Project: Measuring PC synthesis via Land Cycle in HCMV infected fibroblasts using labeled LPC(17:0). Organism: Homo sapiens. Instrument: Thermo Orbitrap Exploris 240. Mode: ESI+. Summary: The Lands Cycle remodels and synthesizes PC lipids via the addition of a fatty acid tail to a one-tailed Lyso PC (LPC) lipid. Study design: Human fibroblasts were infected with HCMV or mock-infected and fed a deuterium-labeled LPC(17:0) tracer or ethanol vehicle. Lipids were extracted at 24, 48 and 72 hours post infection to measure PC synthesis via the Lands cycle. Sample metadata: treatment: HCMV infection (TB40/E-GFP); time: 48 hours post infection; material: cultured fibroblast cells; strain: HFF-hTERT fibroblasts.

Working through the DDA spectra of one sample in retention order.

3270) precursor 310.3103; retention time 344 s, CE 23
57.0354 -> I=6
275.2739 -> I=10 <C20H35+>
293.2839 -> I=8 <C20H37O+>
310.3104 -> I=100 <C20H40NO+ precursor>
Annotation: The ion is C20H40NO+.

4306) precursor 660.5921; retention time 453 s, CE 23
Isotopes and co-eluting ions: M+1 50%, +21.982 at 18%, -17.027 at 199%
89.0598 -> I=7
133.0860 -> I=7
177.1120 -> I=5
378.3366 -> I=92 <C24H44NO2+>
380.3524 -> I=100 <C24H46NO2+>
396.3473 -> I=6 <C24H46NO3+>
642.5826 -> I=20 <C42H76NO3+>
643.4617 -> I=5
660.5928 -> I=14 <C42H78NO4+ precursor>
Annotation: Likely formula C42H77NO4 ([M+H]+, ion C42H78NO4+). Likely class: Fatty Acyls.
Possible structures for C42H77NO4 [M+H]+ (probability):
  CCCCCC=CCC=CCCCCCCCC(=O)OCC(CCN(C)C)OC(=O)CCCCCCCC=CCCCCCCCC (in silico): 0.17
  something else: 0.83

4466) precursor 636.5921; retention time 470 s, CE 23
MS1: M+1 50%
202.0659 -> I=12
354.3369 -> I=86 <C22H44NO2+>
380.3524 -> I=100 <C24H46NO2+>
492.9854 -> I=6
618.5827 -> I=13 <C40H76NO3+>
636.5953 -> I=10 <C40H78NO4+ precursor>
Annotation: Likely formula C40H77NO4 ([M+H]+, ion C40H78NO4+). Likely class: Fatty Acyls.

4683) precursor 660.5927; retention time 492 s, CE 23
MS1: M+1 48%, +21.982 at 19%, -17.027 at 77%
378.3365 -> I=90 <C24H44NO2+>
380.3523 -> I=100 <C24H46NO2+>
396.3478 -> I=6 <C24H46NO3+>
398.3629 -> I=6 <C24H48NO3+>
642.5807 -> I=18 <C42H76NO3+>
660.5924 -> I=8 <C42H78NO4+ precursor>
Annotation: Likely formula C42H77NO4 ([M+H]+, ion C42H78NO4+). Likely class: Fatty Acyls.
Possible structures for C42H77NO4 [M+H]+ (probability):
  CCCCCC=CCC=CCCCCCCCC(=O)OCC(CCN(C)C)OC(=O)CCCCCCCC=CCCCCCCCC (in silico): 0.17
  something else: 0.83

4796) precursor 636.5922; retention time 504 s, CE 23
354.3365 -> I=100 <C22H44NO2+>
372.3470 -> I=6 <C22H46NO3+>
380.3520 -> I=79 <C24H46NO2+>
380.3823 -> I=5
398.3635 -> I=6 <C24H48NO3+>
618.5834 -> I=16 <C40H76NO3+>
636.5906 -> I=10 <C40H78NO4+ precursor>
Annotation: Likely formula C40H77NO4 ([M+H]+, ion C40H78NO4+). Likely class: Fatty Acyls.

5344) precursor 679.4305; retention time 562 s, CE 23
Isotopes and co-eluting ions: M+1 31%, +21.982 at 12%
151.1427 -> I=5
360.0952 -> I=4 <C21H12F2N3O+>
511.2424 -> I=100 <C27H30F3N6O+>
525.1331 -> I=4
567.3050 -> I=34 <C31H38F3N6O+>
623.3685 -> I=7 <C35H46F3N6O+>
Annotation: Formula only (level 4): C39H53F3N6O, [M+H]+.

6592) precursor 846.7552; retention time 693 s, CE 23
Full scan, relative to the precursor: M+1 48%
102.1277 -> I=10
262.1838 -> I=10
277.9347 -> I=10
343.9203 -> I=11
547.4727 -> I=86 <C35H63O4+>
549.4880 -> I=80 <C35H65O4+>
573.4885 -> I=80 <C37H65O4+>
575.5023 -> I=100 <C37H67O4+>
601.5189 -> I=24 <C39H69O4+>
603.5386 -> I=16
Annotation: The ion is C53H100NO6+. Likely class: Glycerolipids.

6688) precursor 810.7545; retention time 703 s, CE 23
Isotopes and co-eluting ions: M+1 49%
102.1279 -> I=46
332.9276 -> I=17
509.4564 -> I=100 <C32H61O4+>
530.5006 -> I=19
537.4868 -> I=61 <C34H65O4+>
565.5203 -> I=56 <C36H69O4+>
593.5497 -> I=27 <C38H73O4+>
597.9838 -> I=17
621.5823 -> I=53 <C40H77O4+>
649.6142 -> I=43 <C42H81O4+>
Annotation: The ion is C50H100NO6+. Likely class: Glycerolipids.

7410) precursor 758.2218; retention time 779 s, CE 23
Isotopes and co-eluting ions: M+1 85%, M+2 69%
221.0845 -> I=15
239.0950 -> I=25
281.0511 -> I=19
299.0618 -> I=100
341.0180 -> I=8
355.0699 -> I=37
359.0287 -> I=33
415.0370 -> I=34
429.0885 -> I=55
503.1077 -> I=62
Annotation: Not annotated.

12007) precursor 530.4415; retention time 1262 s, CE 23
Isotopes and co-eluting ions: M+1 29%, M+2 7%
156.1530 -> I=22
202.0654 -> I=37
266.1753 -> I=69 <C15H24NO3+>
369.3004 -> I=100 <C22H41O4+>
462.3923 -> I=24
Annotation: The ion is C30H60NO6+.

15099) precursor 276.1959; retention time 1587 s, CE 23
58.8898 -> I=25
99.9828 -> I=23
102.9361 -> I=20
220.1340 -> I=32 <C13H18NO2+>
234.1851 -> I=61 <C15H24NO+>
276.1963 -> I=100 <C17H26NO2+ precursor>
Annotation: The ion is C17H26NO2+.

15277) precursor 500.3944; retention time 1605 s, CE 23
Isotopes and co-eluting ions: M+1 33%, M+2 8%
178.0015 -> I=2
218.0235 -> I=2
236.1490 -> I=9 <C10H22NO5+>
307.9864 -> I=2
482.3845 -> I=15 <C28H52NO5+>
500.3942 -> I=100 <C28H54NO6+ precursor>
Annotation: The ion is C28H54NO6+.
